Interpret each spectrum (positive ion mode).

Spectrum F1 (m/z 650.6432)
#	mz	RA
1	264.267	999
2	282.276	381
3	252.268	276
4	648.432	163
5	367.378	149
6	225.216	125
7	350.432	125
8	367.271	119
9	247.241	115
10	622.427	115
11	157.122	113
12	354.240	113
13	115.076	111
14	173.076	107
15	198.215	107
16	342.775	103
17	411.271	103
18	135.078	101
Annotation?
Lipid: Cer 18:1;O2/24:0 (C42H83NO3, [M+H]+). Elutes at 9.9 min.
Annotated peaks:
m/z 264.267 C18H34N+
m/z 252.268 C17H34N+
m/z 247.241 C18H31+
m/z 157.122 C9H17O2+
m/z 115.076 C6H11O2+

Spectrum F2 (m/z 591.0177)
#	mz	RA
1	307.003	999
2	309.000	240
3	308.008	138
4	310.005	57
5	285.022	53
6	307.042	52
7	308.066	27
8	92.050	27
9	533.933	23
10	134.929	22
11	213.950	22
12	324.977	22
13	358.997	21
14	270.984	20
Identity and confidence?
Composition C20H18Cl2N8NaO4S2+; not identified further. Class: Benzene and substituted derivatives. Elutes at 3.6 min.

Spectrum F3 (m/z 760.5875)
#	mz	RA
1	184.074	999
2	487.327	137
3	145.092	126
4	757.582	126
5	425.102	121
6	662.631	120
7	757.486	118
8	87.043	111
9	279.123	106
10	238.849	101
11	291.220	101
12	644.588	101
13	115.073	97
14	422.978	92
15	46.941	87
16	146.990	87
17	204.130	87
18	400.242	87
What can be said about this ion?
Fragments are those of a phosphatidylcholine. Mass fits PC 34:1, C42H82NO8P, as [M+H]+. Elutes at 10.3 min.
Annotated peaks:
m/z 279.123 C15H19O5+
m/z 184.074 C5H15NO4P+
m/z 87.043 C4H7O2+

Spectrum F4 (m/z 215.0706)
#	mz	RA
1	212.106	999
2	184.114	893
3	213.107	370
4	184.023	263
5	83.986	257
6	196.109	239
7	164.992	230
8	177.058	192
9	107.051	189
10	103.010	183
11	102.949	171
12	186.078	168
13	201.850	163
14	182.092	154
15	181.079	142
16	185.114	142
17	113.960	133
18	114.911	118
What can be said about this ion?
No annotation. Elutes at 5.9 min.

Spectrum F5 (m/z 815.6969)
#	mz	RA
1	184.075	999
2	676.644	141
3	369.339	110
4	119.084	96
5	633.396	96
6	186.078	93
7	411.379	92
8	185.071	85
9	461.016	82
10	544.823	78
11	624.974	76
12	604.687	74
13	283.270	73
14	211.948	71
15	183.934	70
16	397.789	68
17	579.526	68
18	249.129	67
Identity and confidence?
Lipid: SM 42:1;O2 (C47H95N2O6P, [M+H]+). Elutes at 8.1 min.
Annotated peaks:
m/z 249.129 C18H17O+
m/z 119.084 C9H11+

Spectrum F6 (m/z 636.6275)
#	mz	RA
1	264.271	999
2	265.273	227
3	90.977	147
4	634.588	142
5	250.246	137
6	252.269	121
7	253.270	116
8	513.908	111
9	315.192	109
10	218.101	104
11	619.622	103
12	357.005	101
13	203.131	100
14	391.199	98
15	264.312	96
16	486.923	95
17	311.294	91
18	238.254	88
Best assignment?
ceramide; Cer 18:1;O2/23:0; C41H81NO3; [M+H]+. Elutes at 10.4 min.
Annotated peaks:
m/z 311.294 C20H39O2+
m/z 252.269 C17H34N+
m/z 238.254 C16H32N+

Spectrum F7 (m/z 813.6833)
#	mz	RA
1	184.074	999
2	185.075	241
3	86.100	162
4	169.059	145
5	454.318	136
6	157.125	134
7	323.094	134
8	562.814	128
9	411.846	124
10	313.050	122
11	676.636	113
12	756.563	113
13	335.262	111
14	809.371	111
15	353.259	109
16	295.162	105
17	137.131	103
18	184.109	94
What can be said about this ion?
Level 3: SM 42:2;O2 | C47H93N2O6P | [M+H]+. Elutes at 8.1 min.
Annotated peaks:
m/z 676.636 C40H87NO4P+
m/z 184.109 C6H19NO3P+

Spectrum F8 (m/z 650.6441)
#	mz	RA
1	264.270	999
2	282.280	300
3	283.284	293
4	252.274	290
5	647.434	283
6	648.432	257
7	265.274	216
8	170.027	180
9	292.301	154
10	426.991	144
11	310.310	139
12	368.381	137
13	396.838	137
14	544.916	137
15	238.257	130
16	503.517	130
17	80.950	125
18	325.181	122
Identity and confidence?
ceramide; Cer 18:1;O2/24:0; C42H83NO3; [M+H]+. Elutes at 12.8 min.
Annotated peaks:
m/z 503.517 C35H67O+
m/z 310.310 C20H40NO+
m/z 292.301 C20H38N+
m/z 282.280 C18H36NO+
m/z 264.270 C18H34N+

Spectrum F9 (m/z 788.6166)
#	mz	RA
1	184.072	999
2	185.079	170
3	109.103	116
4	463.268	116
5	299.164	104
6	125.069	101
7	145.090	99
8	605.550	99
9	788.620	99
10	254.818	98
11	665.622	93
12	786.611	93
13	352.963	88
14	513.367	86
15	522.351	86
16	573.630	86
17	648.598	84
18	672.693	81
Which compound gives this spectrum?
Level 3: PC 36:1 | C44H86NO8P | [M+H]+. Elutes at 8.2 min.
Annotated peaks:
m/z 788.620 C44H87NO8P+ precursor
m/z 605.550 C39H73O4+
m/z 573.630 C41H81+
m/z 185.079 C9H13O4+
m/z 184.072 C5H15NO4P+

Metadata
Mass spectrometer: maXis
Study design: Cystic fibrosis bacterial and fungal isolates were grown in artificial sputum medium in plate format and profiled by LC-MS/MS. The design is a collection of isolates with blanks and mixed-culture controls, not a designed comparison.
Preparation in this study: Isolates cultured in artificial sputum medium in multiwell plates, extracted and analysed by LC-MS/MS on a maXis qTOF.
Run type: pooled QC
Title: CF Strains ASM Media
Keywords: Cystic Fibrosis, isolates, pathogen
